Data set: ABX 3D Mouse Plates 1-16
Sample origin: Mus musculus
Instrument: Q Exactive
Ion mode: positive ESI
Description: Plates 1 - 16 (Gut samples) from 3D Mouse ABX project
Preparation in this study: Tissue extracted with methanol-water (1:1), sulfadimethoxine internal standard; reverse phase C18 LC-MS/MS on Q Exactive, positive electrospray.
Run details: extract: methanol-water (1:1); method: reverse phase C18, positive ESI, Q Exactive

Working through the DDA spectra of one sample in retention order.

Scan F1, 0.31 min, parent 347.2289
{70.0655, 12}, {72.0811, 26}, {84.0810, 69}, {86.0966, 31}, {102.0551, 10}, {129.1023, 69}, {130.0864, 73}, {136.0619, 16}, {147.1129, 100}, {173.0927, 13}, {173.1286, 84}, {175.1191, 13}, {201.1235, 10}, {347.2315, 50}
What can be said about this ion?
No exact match. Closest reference: isoleucyl-lysine, CCC(C)C(N)C(=O)NC(CCCCN)C(=O)O ([M+H]+ 260.1969), shifted by +87.0320 (+C3H5NO2). That gives C15H30N4O5 ([M+H]+). Treat the relationship as a lead only.
Peak formulas, by exact mass: 70.0655 C4H8N+; 72.0811 C4H10N+; 84.0810 C5H10N+; 86.0966 C5H12N+; 102.0551 C4H8NO2+; 129.1023 C6H13N2O+; 130.0864 C6H12NO2+; 147.1129 C6H15N2O2+; 173.0927 C7H13N2O3+; 173.1286 C8H17N2O2+; 175.1191 C6H15N4O2+; 347.2315 C15H31N4O5+ (precursor)

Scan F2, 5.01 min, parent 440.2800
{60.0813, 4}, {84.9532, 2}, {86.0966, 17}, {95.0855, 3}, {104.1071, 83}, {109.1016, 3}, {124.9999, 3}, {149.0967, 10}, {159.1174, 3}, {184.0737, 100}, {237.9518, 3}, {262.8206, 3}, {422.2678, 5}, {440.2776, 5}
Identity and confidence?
Level 4: C27H37NO4 | [M+H]+.
Peak formulas, by exact mass: 86.0966 C5H12N+; 104.1071 C5H14NO+; 149.0967 C10H13O+; 184.0737 C9H12O4+•; 422.2678 C27H36NO3+ (H2O lost); 440.2776 C27H38NO4+ (precursor)

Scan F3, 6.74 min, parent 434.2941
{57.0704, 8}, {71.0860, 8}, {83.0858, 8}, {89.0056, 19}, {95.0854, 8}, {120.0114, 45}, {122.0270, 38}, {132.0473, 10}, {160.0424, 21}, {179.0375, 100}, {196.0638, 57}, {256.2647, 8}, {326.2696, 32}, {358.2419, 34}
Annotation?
Ion C22H44NO5S+, likely [M+H]+ of C22H43NO5S; structure open.
Possible structures for C22H43NO5S [M+H]+ (probability): CCCCCCCCCCCCCCCC(=O)NC(CSCC(O)CO)C(=O)O 50%; CCCCCCCCCCCCCCCC(=O)NC(CSC(CO)CO)C(=O)O 9%; something else 41%
Peak formulas, by exact mass: 57.0704 C4H9+; 71.0860 C5H11+; 83.0858 C6H11+; 89.0056 C3H5OS+; 95.0854 C7H11+; 120.0114 C3H6NO2S+; 122.0270 C3H8NO2S+; 132.0473 C5H10NOS+; 160.0424 C6H10NO2S+; 179.0375 C6H11O4S+; 196.0638 C6H14NO4S+; 256.2647 C16H34NO+; 326.2696 C19H36NO3+; 358.2419 C19H36NO3S+ (C3H8O2 lost)

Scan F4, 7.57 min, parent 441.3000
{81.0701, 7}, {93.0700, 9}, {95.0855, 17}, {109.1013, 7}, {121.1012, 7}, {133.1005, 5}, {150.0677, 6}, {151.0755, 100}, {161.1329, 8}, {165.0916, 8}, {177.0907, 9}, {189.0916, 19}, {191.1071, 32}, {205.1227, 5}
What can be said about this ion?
Composition C28H41O4+; not identified further.
Peak formulas, by exact mass: 81.0701 C6H9+; 93.0700 C7H9+; 95.0855 C7H11+; 109.1013 C8H13+; 121.1012 C9H13+; 133.1005 C10H13+; 151.0755 C9H11O2+; 161.1329 C12H17+; 165.0916 C10H13O2+; 177.0907 C11H13O2+; 189.0916 C12H13O2+; 191.1071 C12H15O2+; 205.1227 C13H17O2+

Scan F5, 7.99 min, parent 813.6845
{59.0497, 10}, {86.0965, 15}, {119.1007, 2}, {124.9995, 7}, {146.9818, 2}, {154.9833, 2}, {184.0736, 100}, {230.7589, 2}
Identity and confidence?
Lipid SM 42:2;O2 (C47H93N2O6P, [M+H]+); chains and positions are not fixed.
Peak formulas, by exact mass: 59.0497 C3H7O+; 86.0965 C5H12N+; 124.9995 C2H6O4P+; 184.0736 C5H15NO4P+

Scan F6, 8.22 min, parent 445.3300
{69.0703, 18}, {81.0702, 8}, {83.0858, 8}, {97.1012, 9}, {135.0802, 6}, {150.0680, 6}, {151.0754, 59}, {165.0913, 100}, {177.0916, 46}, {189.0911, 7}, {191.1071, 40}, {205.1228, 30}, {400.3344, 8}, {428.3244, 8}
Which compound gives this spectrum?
Composition C28H45O4+; not identified further.
Peak formulas, by exact mass: 69.0703 C5H9+; 81.0702 C6H9+; 83.0858 C6H11+; 97.1012 C7H13+; 135.0802 C9H11O+; 151.0754 C9H11O2+; 165.0913 C10H13O2+; 177.0916 C11H13O2+; 189.0911 C12H13O2+; 191.1071 C12H15O2+; 205.1228 C13H17O2+

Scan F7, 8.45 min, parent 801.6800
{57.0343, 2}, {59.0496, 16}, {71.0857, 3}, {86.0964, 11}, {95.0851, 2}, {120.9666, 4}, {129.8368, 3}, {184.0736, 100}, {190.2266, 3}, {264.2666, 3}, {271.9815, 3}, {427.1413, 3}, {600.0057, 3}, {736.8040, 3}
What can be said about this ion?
Lipid: SM 41:1;O2 (C46H93N2O6P, [M+H]+).
Peak formulas, by exact mass: 59.0496 C3H7O+; 86.0964 C5H12N+; 184.0736 C5H15NO4P+
